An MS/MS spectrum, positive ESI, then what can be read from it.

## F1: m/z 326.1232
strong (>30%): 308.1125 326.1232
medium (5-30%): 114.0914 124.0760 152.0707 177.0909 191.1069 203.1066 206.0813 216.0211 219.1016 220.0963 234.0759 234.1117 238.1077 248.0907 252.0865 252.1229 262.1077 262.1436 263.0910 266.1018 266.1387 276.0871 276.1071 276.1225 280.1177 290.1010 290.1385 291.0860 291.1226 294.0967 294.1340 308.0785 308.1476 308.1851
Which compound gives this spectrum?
Ion C15H20NO7+, likely [M+H]+ of C15H19NO7; structure open. It comes off at 612 s.
Peak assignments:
  326.1232 C15H20NO7+ (precursor)
  308.1125 C15H18NO6+ loss of H2O
  294.0967 C14H16NO6+ loss of CH4O
  291.0860 C15H15O6+ loss of H2O + NH3
  280.1177 C14H18NO5+ loss of CH2O2
  276.1071 C11H18NO7+ loss of C4H2
  276.0871 C14H14NO5+ loss of CH6O2
  266.1018 C13H16NO5+ loss of C2H4O2
  263.0910 C14H15O5+ loss of CH5NO2
  262.1077 C14H16NO4+ loss of CH2O2 + H2O
  252.1229 C13H18NO4+ loss of C2H2O3
  252.0865 C12H14NO5+ loss of C3H6O2
  238.1077 C12H16NO4+ loss of C3H4O3
  234.1117 C13H16NO3+ loss of C2H4O4
  234.0759 C12H12NO4+ loss of C3H8O3
  220.0963 C12H14NO3+
  219.1016 C13H15O3+
  206.0813 C11H12NO3+
  203.1066 C13H15O2+
  191.1069 C12H15O2+
  177.0909 C11H13O2+
  152.0707 C8H10NO2+
  124.0760 C7H10NO+
  114.0914 C6H12NO+

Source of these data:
Source given for the study: environmental samples
Method: laboratory 24
Material: algae extract 5% in marine DOM
Extract: PPL solid-phase extraction
Project: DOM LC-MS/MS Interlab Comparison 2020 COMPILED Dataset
